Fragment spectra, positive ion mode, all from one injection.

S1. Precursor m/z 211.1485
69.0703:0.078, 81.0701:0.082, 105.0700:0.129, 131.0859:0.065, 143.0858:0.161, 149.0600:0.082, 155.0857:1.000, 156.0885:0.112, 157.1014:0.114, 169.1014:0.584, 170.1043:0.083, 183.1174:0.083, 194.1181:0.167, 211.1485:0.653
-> Ion formula C16H19+; adduct and structure open. Elutes at 2.9 min.
Chance of each structure for C16H20O [M+H-H2O]+: 13-methyl-4,4-bisnor-8,11,13-podocarpatrien-3-one, Cc1ccc2c(c1)CCC1CC(=O)CCC21C: 11%; none of these: 89%
Peak assignments: m/z 69.0703 C5H9+ loss of C11H10; m/z 81.0701 C6H9+ loss of C10H10; m/z 105.0700 C8H9+ loss of C8H10; m/z 131.0859 C10H11+ loss of C6H8; m/z 143.0858 C11H11+ loss of C5H8; m/z 155.0857 C12H11+ loss of C4H8; m/z 157.1014 C12H13+ loss of C4H6; m/z 169.1014 C13H13+ loss of C3H6; m/z 183.1174 C14H15+ loss of C2H4; m/z 211.1485 C16H19+ (precursor)

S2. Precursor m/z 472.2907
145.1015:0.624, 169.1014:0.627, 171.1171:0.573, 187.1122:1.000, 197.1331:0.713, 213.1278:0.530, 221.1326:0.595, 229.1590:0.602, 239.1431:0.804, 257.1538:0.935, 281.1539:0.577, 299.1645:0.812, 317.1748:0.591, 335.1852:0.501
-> Likely formula C24H38O8 ([M+NH4]+, ion C24H42NO8+). Elutes at 2.9 min.
Peak assignments: m/z 145.1015 C11H13+; m/z 169.1014 C13H13+; m/z 171.1171 C13H15+; m/z 187.1122 C13H15O+; m/z 197.1331 C15H17+; m/z 213.1278 C15H17O+; m/z 221.1326 C17H17+; m/z 229.1590 C16H21O+; m/z 239.1431 C17H19O+; m/z 257.1538 C17H21O2+

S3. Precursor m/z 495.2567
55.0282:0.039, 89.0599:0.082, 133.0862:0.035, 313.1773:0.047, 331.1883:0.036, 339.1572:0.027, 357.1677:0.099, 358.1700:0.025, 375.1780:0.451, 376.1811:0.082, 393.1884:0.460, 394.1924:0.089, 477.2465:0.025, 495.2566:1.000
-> Likely formula C24H40O9 ([M+Na]+, ion C24H40NaO9+). Elutes at 2.9 min.
Peak assignments: m/z 89.0599 C4H9O2+; m/z 133.0862 C6H13O3+; m/z 313.1773 C18H26NaO3+ loss of C6H14O6; m/z 331.1883 C18H28NaO4+ loss of C6H12O5; m/z 375.1780 C19H28NaO6+ loss of C5H12O3; m/z 393.1884 C19H30NaO7+ loss of C5H10O2; m/z 477.2465 C24H38NaO8+ loss of H2O; m/z 495.2566 C24H40NaO9+ (precursor)

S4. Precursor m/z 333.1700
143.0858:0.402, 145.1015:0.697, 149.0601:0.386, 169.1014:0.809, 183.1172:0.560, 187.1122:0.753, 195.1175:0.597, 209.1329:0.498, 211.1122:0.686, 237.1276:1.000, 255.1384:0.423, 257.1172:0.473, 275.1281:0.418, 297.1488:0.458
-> Ion formula C19H25O5+; adduct and structure open. Elutes at 2.9 min.
Peak assignments: m/z 143.0858 C11H11+ loss of C8H14O5; m/z 145.1015 C11H13+ loss of C8H12O5; m/z 149.0601 C9H9O2+ loss of C10H16O3; m/z 169.1014 C13H13+ loss of C6H12O5; m/z 183.1172 C14H15+ loss of C5H10O5; m/z 187.1122 C13H15O+ loss of C6H10O4; m/z 195.1175 C15H15+ loss of C4H10O5; m/z 209.1329 C16H17+ loss of C3H8O5; m/z 211.1122 C15H15O+ loss of C4H10O4; m/z 237.1276 C17H17O+ loss of C2H8O4; m/z 255.1384 C17H19O2+ loss of C2H6O3; m/z 257.1172 C16H17O3+ loss of C3H8O2; m/z 275.1281 C16H19O4+ loss of C3H6O; m/z 297.1488 C19H21O3+ loss of 2 H2O

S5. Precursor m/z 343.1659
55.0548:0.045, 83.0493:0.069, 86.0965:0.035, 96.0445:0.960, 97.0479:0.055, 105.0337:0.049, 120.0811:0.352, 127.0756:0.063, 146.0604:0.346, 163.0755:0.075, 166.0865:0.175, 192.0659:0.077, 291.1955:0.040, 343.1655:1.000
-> Likely formula C19H22N2O4 ([M+H]+, ion C19H23N2O4+). Likely class: Carboxylic acids and derivatives. Elutes at 3.1 min.
Peak assignments: m/z 55.0548 C4H7+; m/z 83.0493 C5H7O+; m/z 96.0445 C5H6NO+; m/z 105.0337 C7H5O+; m/z 120.0811 C8H10N+; m/z 127.0756 C7H11O2+; m/z 146.0604 C9H8NO+ loss of C10H15NO3; m/z 163.0755 C10H11O2+ loss of C9H12N2O2; m/z 166.0865 C9H12NO2+ loss of C10H11NO2; m/z 192.0659 C10H10NO3+ loss of C9H13NO; m/z 343.1655 C19H23N2O4+ (precursor)

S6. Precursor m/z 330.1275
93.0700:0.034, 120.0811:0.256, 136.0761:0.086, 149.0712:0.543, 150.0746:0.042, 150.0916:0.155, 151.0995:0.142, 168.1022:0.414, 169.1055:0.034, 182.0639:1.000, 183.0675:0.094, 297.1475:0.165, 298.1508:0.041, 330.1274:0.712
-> C17H19N3O2S, seen as [M+H]+. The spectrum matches Ufiprazole, COc1ccc2nc(SCc3ncc(C)c(OC)c3C)[nH]c2c1 (MSI level 2). (Benzimidazoles). Elutes at 3.1 min.
Peak assignments: m/z 120.0811 C8H10N+; m/z 136.0761 C8H10NO+ loss of C9H10N2OS; m/z 149.0712 C8H9N2O+ loss of C9H11NOS; m/z 150.0916 C9H12NO+ loss of C8H8N2OS; m/z 151.0995 C9H13NO+•; m/z 168.1022 C9H14NO2+ loss of C8H6N2S; m/z 182.0639 C9H12NOS+ loss of C8H8N2O; m/z 297.1475 C17H19N3O2+•; m/z 330.1274 C17H20N3O2S+ (precursor)

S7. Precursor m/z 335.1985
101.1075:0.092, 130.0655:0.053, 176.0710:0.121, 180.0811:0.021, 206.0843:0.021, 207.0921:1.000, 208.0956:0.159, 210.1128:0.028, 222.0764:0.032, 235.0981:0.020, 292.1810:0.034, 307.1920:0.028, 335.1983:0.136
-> Likely formula C19H22N6 ([M+H]+, ion C19H23N6+). Likely class: Benzene and substituted derivatives. Elutes at 3.1 min.
Chance of each structure for C19H22N6 [M+H]+: CCCCC(N)=NCc1ccc(-c2ccccc2-c2nn[nH]n2)cc1: 29%; CN1CCN(Cc2ccc(-c3ccccc3-c3nn[nH]n3)cc2)CC1: 17%; none of these: 54%
Peak assignments: m/z 101.1075 C5H13N2+; m/z 130.0655 C9H8N+; m/z 207.0921 C14H11N2+ loss of C5H12N4; m/z 335.1983 C19H23N6+ (precursor)

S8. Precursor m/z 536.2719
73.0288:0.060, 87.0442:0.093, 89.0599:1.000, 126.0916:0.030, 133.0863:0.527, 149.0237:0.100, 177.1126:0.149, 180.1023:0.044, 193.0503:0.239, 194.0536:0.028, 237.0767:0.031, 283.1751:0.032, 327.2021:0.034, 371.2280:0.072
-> Likely formula C24H38O12 ([M+NH4]+, ion C24H42NO12+). Likely class: Benzene and substituted derivatives. Elutes at 3.2 min.
Chance of each structure for C24H38O12 [M+NH4]+: O=C(O)c1ccccc1C(=O)OCCOCCOCCOCCOCCOCCOCCOCCO (in silico): 16%; O=C(OCCOCCOCCOCCO)c1ccccc1C(=O)OCCOCCOCCOCCO: 3%; none of these: 81%
Peak assignments: m/z 73.0288 C3H5O2+; m/z 87.0442 C4H7O2+; m/z 89.0599 C4H9O2+; m/z 133.0863 C6H13O3+; m/z 149.0237 C8H5O3+; m/z 177.1126 C8H17O4+; m/z 180.1023 C10H14NO2+; m/z 193.0503 C10H9O4+; m/z 371.2280 C16H35O9+ loss of C8H7NO3

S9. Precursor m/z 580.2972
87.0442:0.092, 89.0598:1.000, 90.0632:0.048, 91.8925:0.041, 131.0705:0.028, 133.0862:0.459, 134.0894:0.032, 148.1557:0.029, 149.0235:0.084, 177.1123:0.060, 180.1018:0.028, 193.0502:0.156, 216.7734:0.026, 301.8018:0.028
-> Likely formula C26H42O13 ([M+NH4]+, ion C26H46NO13+). Likely class: Benzene and substituted derivatives. Elutes at 3.3 min.
Chance of each structure for C26H42O13 [M+NH4]+: O=C(O)c1ccccc1C(=O)OCCOCCOCCOCCOCCOCCOCCOCCOCCO (in silico): 16%; none of these: 84%
Peak assignments: m/z 87.0442 C4H7O2+; m/z 89.0598 C4H9O2+; m/z 133.0862 C6H13O3+; m/z 149.0235 C8H5O3+; m/z 177.1123 C8H17O4+; m/z 193.0502 C10H9O4+

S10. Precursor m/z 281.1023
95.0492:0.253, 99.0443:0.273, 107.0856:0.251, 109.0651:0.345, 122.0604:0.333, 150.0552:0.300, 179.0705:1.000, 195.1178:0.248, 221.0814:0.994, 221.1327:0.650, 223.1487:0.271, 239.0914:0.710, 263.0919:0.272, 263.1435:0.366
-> Ion formula C14H17O6+; adduct and structure open. Elutes at 3.3 min.
Peak assignments: m/z 95.0492 C6H7O+ loss of C8H10O5; m/z 99.0443 C5H7O2+ loss of C9H10O4; m/z 107.0856 C8H11+ loss of C6H6O6; m/z 109.0651 C7H9O+ loss of C7H8O5; m/z 179.0705 C10H11O3+ loss of C4H6O3; m/z 221.0814 C12H13O4+ loss of C2H4O2; m/z 239.0914 C12H15O5+ loss of C2H2O; m/z 263.0919 C14H15O5+ loss of H2O

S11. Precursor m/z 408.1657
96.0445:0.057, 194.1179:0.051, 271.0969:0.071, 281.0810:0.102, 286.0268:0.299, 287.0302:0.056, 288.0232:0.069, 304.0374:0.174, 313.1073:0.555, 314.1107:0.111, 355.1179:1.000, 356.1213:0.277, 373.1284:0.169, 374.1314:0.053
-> Likely formula C20H22O8 ([M+NH4]+, ion C20H26NO8+). Elutes at 3.3 min.
Chance of each structure for C20H22O8 [M+NH4]+: COc1cc(CCC(=O)O)cc(-c2cc(CCC(=O)O)cc(OC)c2O)c1O: 34%; COc1ccc(-c2c(C(=O)O)cc(OC)c(OC)c2OC)c(CCC(=O)O)c1: 5%; none of these: 61%
Peak assignments: m/z 194.1179 C11H16NO2+; m/z 271.0969 C16H15O4+ loss of C4H11NO4; m/z 281.0810 C17H13O4+ loss of C3H13NO4; m/z 313.1073 C18H17O5+ loss of C2H9NO3; m/z 355.1179 C20H19O6+ loss of 2 H2O + NH3; m/z 373.1284 C20H21O7+ loss of H2O + NH3

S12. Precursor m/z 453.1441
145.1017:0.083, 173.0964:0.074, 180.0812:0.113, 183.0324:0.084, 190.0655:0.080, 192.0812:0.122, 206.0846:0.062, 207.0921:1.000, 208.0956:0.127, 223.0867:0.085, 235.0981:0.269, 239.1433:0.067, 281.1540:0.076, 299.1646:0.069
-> Likely formula C22H21ClN6O3 ([M+H]+, ion C22H22ClN6O3+). Elutes at 3.3 min.
Peak assignments: m/z 145.1017 C11H13+; m/z 173.0964 C12H13O+; m/z 180.0812 C13H10N+; m/z 183.0324 C8H8ClN2O+; m/z 190.0655 C14H8N+; m/z 192.0812 C14H10N+; m/z 207.0921 C14H11N2+; m/z 223.0867 C14H11N2O+; m/z 235.0981 C14H11N4+; m/z 239.1433 C17H19O+

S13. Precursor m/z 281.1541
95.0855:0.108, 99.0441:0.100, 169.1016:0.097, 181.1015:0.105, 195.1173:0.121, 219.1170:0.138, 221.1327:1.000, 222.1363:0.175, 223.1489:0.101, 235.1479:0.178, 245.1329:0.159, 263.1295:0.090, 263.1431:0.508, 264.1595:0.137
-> Ion formula C19H21O2+; adduct and structure open. Elutes at 3.4 min.
Peak assignments: m/z 95.0855 C7H11+ loss of C12H10O2; m/z 99.0441 C5H7O2+ loss of C14H14; m/z 169.1016 C13H13+ loss of C6H8O2; m/z 181.1015 C14H13+ loss of C5H8O2; m/z 195.1173 C15H15+ loss of C4H6O2; m/z 219.1170 C17H15+ loss of C2H6O2; m/z 221.1327 C17H17+ loss of C2H4O2; m/z 223.1489 C17H19+ loss of C2H2O2; m/z 235.1479 C18H19+ loss of CH2O2; m/z 245.1329 C19H17+ loss of 2 H2O; m/z 263.1431 C19H19O+ loss of H2O

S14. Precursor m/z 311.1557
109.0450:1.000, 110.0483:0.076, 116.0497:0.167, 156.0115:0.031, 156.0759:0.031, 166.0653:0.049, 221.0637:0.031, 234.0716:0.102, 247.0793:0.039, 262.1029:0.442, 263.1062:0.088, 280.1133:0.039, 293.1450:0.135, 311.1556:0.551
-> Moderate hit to N-desmethyl-citalopram, CNCCCC1(c2ccc(F)cc2)OCc2cc(C#N)ccc21; C19H19FN2O as [M+H]+. The formula is firmer than the structure. Elutes at 3.5 min.
Peak assignments: m/z 109.0450 C7H6F+; m/z 166.0653 C12H8N+ loss of C7H12FNO; m/z 234.0716 C16H9FN+ loss of C3H11NO; m/z 262.1029 C18H13FN+ loss of CH7NO; m/z 293.1450 C19H18FN2+ loss of H2O; m/z 311.1556 C19H20FN2O+ (precursor)

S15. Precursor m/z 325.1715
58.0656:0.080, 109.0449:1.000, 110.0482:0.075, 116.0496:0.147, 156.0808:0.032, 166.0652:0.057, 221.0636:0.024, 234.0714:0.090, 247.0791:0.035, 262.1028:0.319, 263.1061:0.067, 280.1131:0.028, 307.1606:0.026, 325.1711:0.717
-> [M+H]+, C20H21FN2O, CN(C)CCCC1(c2ccc(F)cc2)OCc2cc(C#N)ccc21, Citalopram [level 2]. Class: Benzenoids > Benzene and substituted derivatives. Elutes at 3.5 min.
Peak assignments: m/z 58.0656 C3H8N+ dimethyliminium; m/z 109.0449 C7H6F+ fluorobenzyl; m/z 116.0496 C8H6N+; m/z 156.0808 C11H10N+ loss of C9H12FNO; m/z 166.0652 C12H8N+ loss of C8H14FNO; m/z 262.1028 C18H13FN+ loss of C2H9NO; m/z 280.1131 C18H15FNO+ loss of C2H7N; m/z 307.1606 C20H20FN2+ loss of H2O; m/z 325.1711 C20H22FN2O+ (precursor)

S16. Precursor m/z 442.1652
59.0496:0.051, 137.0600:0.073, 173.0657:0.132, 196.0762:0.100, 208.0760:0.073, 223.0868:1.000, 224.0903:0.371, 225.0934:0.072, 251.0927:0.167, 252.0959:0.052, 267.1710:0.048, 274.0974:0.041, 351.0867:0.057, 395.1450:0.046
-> No annotation. Elutes at 3.6 min.

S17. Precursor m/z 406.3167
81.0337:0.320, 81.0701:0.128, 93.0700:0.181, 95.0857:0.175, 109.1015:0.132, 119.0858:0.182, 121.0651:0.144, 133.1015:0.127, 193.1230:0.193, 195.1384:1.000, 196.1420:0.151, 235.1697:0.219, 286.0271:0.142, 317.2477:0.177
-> Likely formula C21H40O6 ([M+NH4]+, ion C21H44NO6+). Elutes at 3.6 min.
Peak assignments: m/z 81.0337 C5H5O+; m/z 81.0701 C6H9+; m/z 93.0700 C7H9+; m/z 95.0857 C7H11+; m/z 109.1015 C8H13+; m/z 119.0858 C9H11+; m/z 121.0651 C8H9O+; m/z 133.1015 C10H13+; m/z 193.1230 C12H17O2+; m/z 195.1384 C12H19O2+; m/z 317.2477 C21H33O2+ loss of H11NO4

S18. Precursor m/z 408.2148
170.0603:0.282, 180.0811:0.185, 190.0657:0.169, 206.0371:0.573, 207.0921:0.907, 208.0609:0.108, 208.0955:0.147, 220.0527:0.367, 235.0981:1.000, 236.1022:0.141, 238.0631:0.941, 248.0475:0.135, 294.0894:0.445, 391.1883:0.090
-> Likely formula C21H22N6O2 ([M+NH4]+, ion C21H26N7O2+). Elutes at 3.8 min.
Peak assignments: m/z 170.0603 C11H8NO+; m/z 180.0811 C13H10N+; m/z 190.0657 C14H8N+; m/z 207.0921 C14H11N2+; m/z 220.0527 C15H8O2+•; m/z 235.0981 C14H11N4+ loss of C7H15N3O2; m/z 391.1883 C21H23N6O2+ loss of NH3

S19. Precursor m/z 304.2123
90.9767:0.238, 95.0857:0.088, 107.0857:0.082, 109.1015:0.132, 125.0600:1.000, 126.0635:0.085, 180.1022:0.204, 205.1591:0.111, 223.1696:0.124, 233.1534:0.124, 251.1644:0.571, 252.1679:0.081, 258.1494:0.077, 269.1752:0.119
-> Likely formula C15H26O5 ([M+NH4]+, ion C15H30NO5+). Elutes at 3.8 min.
Chance of each structure for C15H26O5 [M+NH4]+: 7-oxopentadecanedioic acid, O=C(O)CCCCCCCC(=O)CCCCCC(=O)O: 11%; none of these: 89%
Peak assignments: m/z 95.0857 C7H11+; m/z 107.0857 C8H11+ loss of C7H19NO5; m/z 109.1015 C8H13+ loss of C7H17NO5; m/z 125.0600 C7H9O2+ loss of C8H21NO3; m/z 205.1591 C14H21O+ loss of CH9NO4; m/z 223.1696 C14H23O2+ loss of CH7NO3; m/z 233.1534 C15H21O2+ loss of H9NO3; m/z 251.1644 C15H23O3+ loss of 2 H2O + NH3; m/z 269.1752 C15H25O4+ loss of H2O + NH3

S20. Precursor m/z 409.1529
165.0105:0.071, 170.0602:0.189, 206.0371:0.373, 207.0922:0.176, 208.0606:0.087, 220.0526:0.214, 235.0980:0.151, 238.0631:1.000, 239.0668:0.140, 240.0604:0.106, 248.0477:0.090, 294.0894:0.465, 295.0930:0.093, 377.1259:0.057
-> C20H25ClN2O5, seen as [M+H]+; assigned to amlodipine, CCOC(=O)C1=C(COCCN)NC(C)=C(C(=O)OC)C1c1ccccc1Cl. Elutes at 3.8 min.
Chance of each structure for C20H25ClN2O5 [M+H]+: amlodipine, CCOC(=O)C1=C(COCCN)NC(C)=C(C(=O)OC)C1c1ccccc1Cl: 98%; none of these: 2%
Peak assignments: m/z 165.0105 C9H6ClO+; m/z 170.0602 C11H8NO+; m/z 206.0371 C11H9ClNO+; m/z 207.0922 C14H11N2+; m/z 208.0606 C10H10NO4+; m/z 220.0526 C12H11ClNO+ loss of C8H15NO4; m/z 238.0631 C12H13ClNO2+ loss of C8H13NO3; m/z 248.0477 C13H11ClNO2+ loss of C7H15NO3; m/z 294.0894 C15H17ClNO3+ loss of C5H9NO2; m/z 377.1259 C19H22ClN2O4+ loss of CH4O

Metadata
Organism: Homo sapiens
Instrument: Q Exactive
Study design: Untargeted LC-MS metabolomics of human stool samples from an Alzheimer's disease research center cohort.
Sample metadata: material: stool
Dataset: U19 Stanford ADRC Samples
